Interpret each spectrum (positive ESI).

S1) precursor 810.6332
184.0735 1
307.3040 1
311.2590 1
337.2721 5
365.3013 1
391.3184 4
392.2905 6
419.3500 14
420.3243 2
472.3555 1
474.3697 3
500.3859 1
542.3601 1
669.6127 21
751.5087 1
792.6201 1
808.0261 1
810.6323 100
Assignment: C47H89NO7P+; most likely C47H88NO7P as [M+H]+. No structure assigned. Likely class: Glycerophospholipids. (p = 0.97). tR 8.3 min.
Annotated peaks: 810.6323 precursor; 542.3601 C29H53NO6P+; 474.3697 C26H53NO4P+; 419.3500 C27H47O3+; 392.2905 C20H43NO4P+; 391.3184 C25H43O3+; 337.2721 C21H37O3+

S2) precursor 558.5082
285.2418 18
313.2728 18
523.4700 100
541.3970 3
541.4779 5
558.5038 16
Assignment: Tentative composition C33H68NO5+. tR 7.3 min.
Annotated peaks: 558.5038 precursor; 523.4700 C33H63O4+ (loss of H2O + NH3); 313.2728 C19H37O3+; 285.2418 C17H33O3+

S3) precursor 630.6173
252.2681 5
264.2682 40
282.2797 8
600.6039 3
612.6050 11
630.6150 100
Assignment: Ion formula C42H80NO2+; adduct and structure open. Likely class: Sphingolipids. (p = 1.00). tR 8.4 min.
Annotated peaks: 630.6150 precursor; 612.6050 C42H78NO+ (loss of H2O); 600.6039 C41H78NO+ (loss of CH2O); 282.2797 C18H36NO+; 264.2682 C18H34N+; 252.2681 C17H34N+

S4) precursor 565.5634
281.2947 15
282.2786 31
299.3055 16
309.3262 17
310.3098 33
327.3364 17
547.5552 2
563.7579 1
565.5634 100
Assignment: Ion formula C36H73N2O2+; adduct and structure open. Likely class: Fatty Acyls. (p = 1.00). tR 7.6 min.
Annotated peaks: 565.5634 precursor; 547.5552 C36H71N2O+ (loss of H2O); 327.3364 C20H43N2O+; 310.3098 C20H40NO+; 309.3262 C20H41N2+; 299.3055 C18H39N2O+; 282.2786 C18H36NO+; 281.2947 C18H37N2+

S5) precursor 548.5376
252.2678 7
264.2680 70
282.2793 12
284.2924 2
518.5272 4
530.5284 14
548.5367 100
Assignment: Ion formula C36H70NO2+; adduct and structure open. Likely class: Sphingolipids. (p = 1.00). tR 7.4 min.
Annotated peaks: 548.5367 precursor; 530.5284 C36H68NO+ (loss of H2O); 518.5272 C35H68NO+ (loss of CH2O); 282.2793 C18H36NO+; 264.2680 C18H34N+; 252.2678 C17H34N+

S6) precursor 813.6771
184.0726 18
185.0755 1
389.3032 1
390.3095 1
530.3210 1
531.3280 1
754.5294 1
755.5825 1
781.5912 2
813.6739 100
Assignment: sphingomyelin; SM 42:2;O2; C47H93N2O6P; [M+H]+. tR 7.5 min.
Annotated peaks: 813.6739 precursor; 389.3032 C25H41O3+; 184.0726 C5H15NO4P+

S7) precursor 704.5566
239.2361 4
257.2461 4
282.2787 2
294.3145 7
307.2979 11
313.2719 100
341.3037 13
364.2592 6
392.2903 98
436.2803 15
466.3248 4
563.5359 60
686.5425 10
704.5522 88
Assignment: Tentative: PE O-34:1 (C39H78NO7P, [M+H]+). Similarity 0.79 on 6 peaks. tR 7.5 min.
Annotated peaks: 704.5522 precursor; 563.5359 C37H71O3+; 392.2903 C20H43NO4P+; 313.2719 C19H37O3+; 307.2979 C21H39O+; 257.2461 C16H33O2+; 239.2361 C16H31O+

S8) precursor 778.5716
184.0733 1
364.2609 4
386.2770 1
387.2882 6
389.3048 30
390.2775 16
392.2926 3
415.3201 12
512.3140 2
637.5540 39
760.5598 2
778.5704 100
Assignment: C45H81NO7P+; most likely C45H80NO7P as [M+H]+. No structure assigned. (p = 0.98). tR 7.2 min.
Annotated peaks: 778.5704 precursor; 760.5598 C45H79NO6P+ (loss of H2O); 637.5540 C43H73O3+; 512.3140 C27H47NO6P+; 415.3201 C27H43O3+; 389.3048 C25H41O3+; 387.2882 C25H39O3+

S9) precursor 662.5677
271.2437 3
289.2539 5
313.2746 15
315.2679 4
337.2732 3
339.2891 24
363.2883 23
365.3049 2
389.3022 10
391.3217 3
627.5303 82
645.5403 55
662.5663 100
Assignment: Level 3: DG 38:4 | C41H72O5 | [M+NH4]+. tR 7.8 min.
Annotated peaks: 662.5663 precursor; 645.5403 C41H73O5+ (loss of NH3); 627.5303 C41H71O4+ (loss of H2O + NH3); 389.3022 C25H41O3+; 363.2883 C23H39O3+; 339.2891 C21H39O3+; 315.2679 C22H35O+; 313.2746 C19H37O3+; 289.2539 C20H33O+

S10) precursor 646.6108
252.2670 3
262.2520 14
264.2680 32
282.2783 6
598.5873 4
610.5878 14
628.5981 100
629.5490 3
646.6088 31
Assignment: Fragments are those of a ceramide. Mass fits Cer 42:3;O2, C42H79NO3, as [M+H]+. Only the total of carbons and double bonds is known. tR 8.0 min.
Annotated peaks: 646.6088 precursor; 628.5981 C42H78NO2+ (loss of H2O); 610.5878 C42H76NO+ (loss of 2 H2O); 282.2783 C18H36NO+; 264.2680 C18H34N+; 262.2520 C18H32N+

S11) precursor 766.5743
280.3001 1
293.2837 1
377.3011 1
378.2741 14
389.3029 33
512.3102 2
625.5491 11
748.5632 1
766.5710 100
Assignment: Ion formula C44H81NO7P+; adduct and structure open. (p = 0.99). tR 7.3 min.
Annotated peaks: 766.5710 precursor; 748.5632 C44H79NO6P+ (loss of H2O); 512.3102 C27H47NO6P+; 389.3029 C25H41O3+; 378.2741 C19H41NO4P+; 293.2837 C20H37O+

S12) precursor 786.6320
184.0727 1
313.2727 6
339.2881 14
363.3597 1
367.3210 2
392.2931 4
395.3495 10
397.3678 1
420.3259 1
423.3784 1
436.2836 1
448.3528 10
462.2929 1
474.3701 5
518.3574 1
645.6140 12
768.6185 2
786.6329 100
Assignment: Ion formula C45H89NO7P+; adduct and structure open. (p = 1.00). tR 8.5 min.
Annotated peaks: 786.6329 precursor; 645.6140 C43H81O3+; 518.3574 C27H53NO6P+; 474.3701 C26H53NO4P+; 448.3528 C24H51NO4P+; 436.2836 C21H43NO6P+; 420.3259 C29H42NO+; 397.3678 C25H49O3+; 395.3495 C25H47O3+; 367.3210 C23H43O3+; 363.3597 C25H47O+; 339.2881 C21H39O3+; 313.2727 C19H37O3+; 184.0727 C5H15NO4P+

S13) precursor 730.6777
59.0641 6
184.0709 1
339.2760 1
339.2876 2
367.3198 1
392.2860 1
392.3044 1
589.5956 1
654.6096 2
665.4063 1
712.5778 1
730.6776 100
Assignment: No confident match or formula. tR 8.2 min.

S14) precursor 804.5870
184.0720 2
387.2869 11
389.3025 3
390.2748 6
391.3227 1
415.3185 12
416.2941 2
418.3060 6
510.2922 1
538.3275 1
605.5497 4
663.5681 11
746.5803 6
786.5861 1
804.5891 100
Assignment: Ion formula C47H83NO7P+; adduct and structure open. Likely class: Glycerophospholipids. (p = 0.97). tR 7.3 min.
Annotated peaks: 804.5891 precursor; 746.5803 C45H81NO5P+ (loss of C2H2O2); 605.5497 C39H73O4+; 538.3275 C29H49NO6P+; 418.3060 C22H45NO4P+; 415.3185 C27H43O3+; 390.2748 C20H41NO4P+; 389.3025 C25H41O3+; 387.2869 C25H39O3+; 184.0720 C5H15NO4P+

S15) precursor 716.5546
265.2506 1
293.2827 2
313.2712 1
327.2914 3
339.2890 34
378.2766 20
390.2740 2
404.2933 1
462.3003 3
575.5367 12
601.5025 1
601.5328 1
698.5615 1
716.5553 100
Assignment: C40H79NO7P+; most likely C40H78NO7P as [M+H]+. No structure assigned. Likely class: Glycerophospholipids. (p = 0.98). tR 7.3 min.
Annotated peaks: 716.5553 precursor; 575.5367 C38H71O3+; 390.2740 C20H41NO4P+; 339.2890 C21H39O3+; 313.2712 C19H37O3+; 293.2827 C20H37O+

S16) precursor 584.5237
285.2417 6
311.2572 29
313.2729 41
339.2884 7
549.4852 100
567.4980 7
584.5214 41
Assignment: DG 16:0_16:1, C35H66O5, [M+NH4]+; diacylglycerol by its class-specific fragments. tR 7.4 min.
Annotated peaks: 584.5214 precursor; 567.4980 C35H67O5+ (loss of NH3); 549.4852 C35H65O4+ (loss of H2O + NH3); 339.2884 C21H39O3+; 313.2729 C19H37O3+; 311.2572 C19H35O3+; 285.2417 C17H33O3+

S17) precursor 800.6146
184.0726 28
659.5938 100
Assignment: Ion formula C45H87NO8P+; adduct and structure open. (p = 1.00). tR 7.9 min.
Annotated peaks: 659.5938 C43H79O4+; 184.0726 C5H15NO4P+

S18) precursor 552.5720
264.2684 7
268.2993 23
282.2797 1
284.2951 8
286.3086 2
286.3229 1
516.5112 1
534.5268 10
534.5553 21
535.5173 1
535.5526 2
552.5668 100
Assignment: C36H74NO2+; most likely C36H73NO2 as [M+H]+. No structure assigned. (p = 0.96). tR 8.0 min.
Annotated peaks: 552.5668 precursor; 286.3086 C18H40NO+; 284.2951 C18H38NO+; 282.2797 C18H36NO+; 268.2993 C18H38N+; 264.2684 C18H34N+
Candidates for C36H73NO2 [M+H]+, with the chance of each: N-[(2S,3R)-3-hydroxyoctadecan-2-yl]octadecanamide, CCCCCCCCCCCCCCCCCC(=O)NC(C)C(O)CCCCCCCCCCCCCCC 30%; N-(12-hydroxyoctadecyl)octadecanamide, CCCCCCCCCCCCCCCCCC(=O)NCCCCCCCCCCCC(O)CCCCCC 4%; other 66%

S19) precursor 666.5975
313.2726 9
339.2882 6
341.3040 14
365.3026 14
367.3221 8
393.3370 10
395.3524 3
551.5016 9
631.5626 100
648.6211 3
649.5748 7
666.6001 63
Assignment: C41H80NO5+; most likely C41H76O5 as [M+NH4]+. No structure assigned. Likely class: Glycerolipids. (p = 0.99). tR 8.5 min.
Annotated peaks: 666.6001 precursor; 649.5748 C41H77O5+ (loss of NH3); 631.5626 C41H75O4+ (loss of H2O + NH3); 551.5016 C35H67O4+; 393.3370 C25H45O3+; 367.3221 C23H43O3+; 365.3026 C23H41O3+; 341.3040 C21H41O3+; 339.2882 C21H39O3+; 313.2726 C19H37O3+

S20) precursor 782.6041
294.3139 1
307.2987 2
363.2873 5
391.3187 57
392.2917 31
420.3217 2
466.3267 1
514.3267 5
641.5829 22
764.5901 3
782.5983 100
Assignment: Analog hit: PE O-38:4 | [M+H]+ | delta +28.0313 | +C2H4. Likely C45H84NO7P, observed as [M+H]+. Suggests C2H4 more (chain two carbons longer, or two methyls). The formula is firmer than the structure. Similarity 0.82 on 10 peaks. tR 7.9 min.
Annotated peaks: 782.5983 precursor; 641.5829 C43H77O3+; 391.3187 C25H43O3+; 363.2873 C23H39O3+; 307.2987 C21H39O+; 294.3139 C20H40N+

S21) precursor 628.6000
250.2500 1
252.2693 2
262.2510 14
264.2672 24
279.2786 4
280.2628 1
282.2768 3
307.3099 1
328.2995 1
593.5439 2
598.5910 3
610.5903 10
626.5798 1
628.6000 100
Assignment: Ion formula C42H78NO2+; adduct and structure open. (p = 0.99). tR 8.1 min.
Annotated peaks: 628.6000 precursor; 610.5903 C42H76NO+ (loss of H2O); 598.5910 C41H76NO+ (loss of CH2O); 280.2628 C18H34NO+; 264.2672 C18H34N+; 262.2510 C18H32N+; 252.2693 C17H34N+

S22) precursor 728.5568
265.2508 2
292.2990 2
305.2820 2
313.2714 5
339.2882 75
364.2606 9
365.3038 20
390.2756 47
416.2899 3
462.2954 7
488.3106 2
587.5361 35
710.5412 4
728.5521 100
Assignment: Tentative: PE O-36:3 (C41H78NO7P, [M+H]+). Compound class: ether phosphatidylethanolamine. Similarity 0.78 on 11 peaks. tR 7.2 min.
Annotated peaks: 728.5521 precursor; 587.5361 C39H71O3+; 462.2954 C23H45NO6P+; 390.2756 C20H41NO4P+; 339.2882 C21H39O3+; 305.2820 C21H37O+; 292.2990 C20H38N+; 265.2508 C18H33O+

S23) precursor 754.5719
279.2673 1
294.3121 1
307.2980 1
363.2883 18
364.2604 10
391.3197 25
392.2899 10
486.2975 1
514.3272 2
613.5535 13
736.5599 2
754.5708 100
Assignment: C43H81NO7P+; most likely C43H80NO7P as [M+H]+. No structure assigned. Likely class: Glycerophospholipids. (p = 0.99). tR 7.5 min.
Annotated peaks: 754.5708 precursor; 736.5599 C43H79NO6P+ (loss of H2O); 613.5535 C41H73O3+; 514.3272 C27H49NO6P+; 486.2975 C25H45NO6P+; 392.2899 C20H43NO4P+; 391.3197 C25H43O3+; 364.2604 C18H39NO4P+; 363.2883 C23H39O3+

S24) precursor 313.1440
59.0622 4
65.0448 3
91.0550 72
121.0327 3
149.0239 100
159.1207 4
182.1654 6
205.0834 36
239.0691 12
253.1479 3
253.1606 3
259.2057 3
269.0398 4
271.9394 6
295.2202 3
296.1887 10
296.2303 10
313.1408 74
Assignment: Unknown. tR 8.0 min.

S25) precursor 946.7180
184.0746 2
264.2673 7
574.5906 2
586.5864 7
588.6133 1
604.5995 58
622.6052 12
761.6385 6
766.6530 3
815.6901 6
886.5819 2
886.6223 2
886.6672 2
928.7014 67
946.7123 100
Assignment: C52H100NO13+; most likely C52H99NO13 as [M+H]+. No structure assigned. Likely class: Sphingolipids. (p = 0.99). tR 7.6 min.
Annotated peaks: 946.7123 precursor; 928.7014 C52H98NO12+ (loss of H2O); 766.6530 C46H88NO7+; 604.5995 C40H78NO2+; 264.2673 C18H34N+

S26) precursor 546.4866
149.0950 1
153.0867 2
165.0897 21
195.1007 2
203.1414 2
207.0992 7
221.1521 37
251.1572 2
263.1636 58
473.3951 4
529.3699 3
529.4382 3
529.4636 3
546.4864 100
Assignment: Ion formula C35H64NO3+; adduct and structure open. Likely class: Prenol lipids. (p = 0.99). tR 8.0 min.
Annotated peaks: 546.4864 precursor; 529.4636 C35H61O3+ (loss of NH3); 473.3951 C31H53O3+ (loss of C4H11N); 263.1636 C16H23O3+; 221.1521 C14H21O2+; 165.0897 C10H13O2+

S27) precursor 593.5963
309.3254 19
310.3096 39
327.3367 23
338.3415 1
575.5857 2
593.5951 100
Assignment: Ion formula C38H77N2O2+; adduct and structure open. Likely class: Fatty Acyls. (p = 1.00). tR 8.1 min.
Annotated peaks: 593.5951 precursor; 575.5857 C38H75N2O+ (loss of H2O); 327.3367 C20H43N2O+; 310.3096 C20H40NO+; 309.3254 C20H41N2+

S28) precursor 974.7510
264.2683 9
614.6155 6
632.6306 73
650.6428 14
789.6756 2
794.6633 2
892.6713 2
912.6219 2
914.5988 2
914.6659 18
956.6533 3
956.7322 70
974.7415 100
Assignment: C54H104NO13+; most likely C54H103NO13 as [M+H]+. No structure assigned. Likely class: Sphingolipids. (p = 0.94). tR 8.1 min.
Annotated peaks: 974.7415 precursor; 956.7322 C54H102NO12+ (loss of H2O); 914.6659 C51H94O13+•; 650.6428 C42H84NO3+; 632.6306 C42H82NO2+; 264.2683 C18H34N+
Candidates for C54H103NO13 [M+H]+, with the chance of each: CCCCCCCCCCCCCC=CC(O)C(COC1C(O)OC(COC2OC(CO)C(O)C(O)C2O)C(O)C1O)NC(=O)CCCCCCCCCCCCCCCCCCCCCCC 8%; other 92%

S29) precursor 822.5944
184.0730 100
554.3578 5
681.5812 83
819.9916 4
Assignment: Ion formula C47H85NO8P+; adduct and structure open. Likely class: Glycerophospholipids. (p = 0.93). tR 7.4 min.
Annotated peaks: 681.5812 C45H77O4+; 554.3578 C30H53NO6P+; 184.0730 C5H15NO4P+

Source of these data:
Species: Homo sapiens
Sample: strain: GSC 8-11; genotype: ACADM knockdown (shACADM4); material: cultured cells
Study: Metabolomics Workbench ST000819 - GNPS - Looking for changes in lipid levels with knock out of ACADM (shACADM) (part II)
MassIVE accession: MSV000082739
